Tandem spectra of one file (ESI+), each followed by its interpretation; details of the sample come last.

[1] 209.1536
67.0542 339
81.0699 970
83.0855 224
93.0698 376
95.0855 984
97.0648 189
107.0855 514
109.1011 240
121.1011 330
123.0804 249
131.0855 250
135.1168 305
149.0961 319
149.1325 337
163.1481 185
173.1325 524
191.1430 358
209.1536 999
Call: The ion is C13H21O2+. Eluted at 692 s.

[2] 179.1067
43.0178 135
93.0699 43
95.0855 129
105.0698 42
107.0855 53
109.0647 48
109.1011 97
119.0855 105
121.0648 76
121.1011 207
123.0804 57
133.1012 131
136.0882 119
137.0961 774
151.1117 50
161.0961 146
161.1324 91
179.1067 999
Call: C11H15O2+; most likely C11H14O2 as [M+H]+. No structure assigned. Class: Organooxygen compounds. Eluted at 695 s.
Possible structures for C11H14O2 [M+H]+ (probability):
  3-acetyl-2,4,4-trimethylcyclohexa-2,5-dien-1-one, CC(=O)C1=C(C)C(=O)C=CC1(C)C (0.16)
  2,6-dimethyl-6-(2-oxopropyl)cyclohexa-2,4-dien-1-one, CC(=O)CC1(C)C=CC=C(C)C1=O (0.10)
  5-acetyl-4,6,6-trimethylcyclohexa-2,4-dien-1-one, CC(=O)C1=C(C)C=CC(=O)C1(C)C (0.07)
  not listed (0.67)

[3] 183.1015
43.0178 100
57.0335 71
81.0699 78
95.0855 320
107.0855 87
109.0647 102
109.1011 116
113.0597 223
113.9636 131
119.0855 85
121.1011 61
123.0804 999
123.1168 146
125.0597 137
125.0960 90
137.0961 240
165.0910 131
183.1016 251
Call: C10H15O3+; most likely C10H14O3 as [M+H]+. No structure assigned. Eluted at 692 s.

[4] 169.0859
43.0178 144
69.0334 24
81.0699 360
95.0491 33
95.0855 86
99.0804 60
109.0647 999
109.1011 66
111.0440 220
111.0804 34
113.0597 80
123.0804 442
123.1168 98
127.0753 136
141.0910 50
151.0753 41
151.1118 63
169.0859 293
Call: The ion is C9H13O3+. Eluted at 695 s.

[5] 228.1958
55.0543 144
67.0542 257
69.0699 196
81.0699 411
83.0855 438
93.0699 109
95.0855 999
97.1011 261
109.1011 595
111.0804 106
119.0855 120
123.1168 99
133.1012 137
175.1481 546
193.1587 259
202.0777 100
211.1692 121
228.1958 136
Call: The ion is C13H26NO2+. Class: Fatty Acyls. Eluted at 691 s.

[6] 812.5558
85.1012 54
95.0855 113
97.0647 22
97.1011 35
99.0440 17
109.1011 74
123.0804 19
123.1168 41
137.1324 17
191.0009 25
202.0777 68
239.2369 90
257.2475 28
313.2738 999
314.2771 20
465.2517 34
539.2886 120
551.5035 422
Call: Lipid: SQDG 16:0_16:0 (C41H78O12S, [M+NH4]+). The spectrum gives chain length, not branching or attachment site. Eluted at 695 s.

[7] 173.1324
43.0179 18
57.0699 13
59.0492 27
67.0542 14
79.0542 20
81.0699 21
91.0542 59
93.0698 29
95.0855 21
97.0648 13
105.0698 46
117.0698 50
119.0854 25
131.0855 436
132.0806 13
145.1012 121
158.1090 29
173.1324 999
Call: The ion is C13H17+. Eluted at 692 s.

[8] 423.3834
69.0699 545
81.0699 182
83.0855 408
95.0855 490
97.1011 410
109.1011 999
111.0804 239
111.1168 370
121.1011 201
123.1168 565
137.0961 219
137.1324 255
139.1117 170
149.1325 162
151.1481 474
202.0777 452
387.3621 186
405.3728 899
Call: C27H51O3+; most likely C27H50O3 as [M+H]+. No structure assigned. Eluted at 695 s.

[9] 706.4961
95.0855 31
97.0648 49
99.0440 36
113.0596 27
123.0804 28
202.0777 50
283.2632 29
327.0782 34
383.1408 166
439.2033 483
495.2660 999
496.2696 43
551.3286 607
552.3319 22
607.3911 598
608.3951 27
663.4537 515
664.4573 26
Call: Not annotated. Eluted at 697 s.

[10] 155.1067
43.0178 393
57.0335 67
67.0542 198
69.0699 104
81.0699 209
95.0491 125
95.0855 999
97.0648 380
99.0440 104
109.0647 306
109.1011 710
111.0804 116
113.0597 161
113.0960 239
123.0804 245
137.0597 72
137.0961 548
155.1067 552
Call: The ion is C9H15O2+. Eluted at 697 s.

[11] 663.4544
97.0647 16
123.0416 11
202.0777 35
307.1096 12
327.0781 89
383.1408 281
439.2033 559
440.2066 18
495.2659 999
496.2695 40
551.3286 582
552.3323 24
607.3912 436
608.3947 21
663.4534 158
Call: [M+H]+ of Tris(2,4-di-tert-butylphenyl)phosphate (C42H63O4P); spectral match. CC(C)(C)c1ccc(OP(=O)(Oc2ccc(C(C)(C)C)cc2C(C)(C)C)Oc2ccc(C(C)(C)C)cc2C(C)(C)C)c(C(C)(C)C)c1 Isomers are not excluded. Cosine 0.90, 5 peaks. Possibly an in-source product of scan 9. Eluted at 693 s.

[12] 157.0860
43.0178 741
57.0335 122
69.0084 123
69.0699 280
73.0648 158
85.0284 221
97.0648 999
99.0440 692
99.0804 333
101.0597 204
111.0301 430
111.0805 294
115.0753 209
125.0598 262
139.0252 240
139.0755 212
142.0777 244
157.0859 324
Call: The ion is C8H13O3+. Eluted at 697 s.

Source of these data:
Source given for the study: environmental samples
Preparation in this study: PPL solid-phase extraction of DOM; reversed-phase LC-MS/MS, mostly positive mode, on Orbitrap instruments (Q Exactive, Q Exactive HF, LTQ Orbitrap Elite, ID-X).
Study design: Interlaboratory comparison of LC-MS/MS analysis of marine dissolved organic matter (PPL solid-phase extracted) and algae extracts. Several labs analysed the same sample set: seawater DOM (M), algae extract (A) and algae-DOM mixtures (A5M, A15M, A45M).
Method: laboratory 19
Material: algae extract 15% in marine DOM
Extract: PPL solid-phase extraction
Project: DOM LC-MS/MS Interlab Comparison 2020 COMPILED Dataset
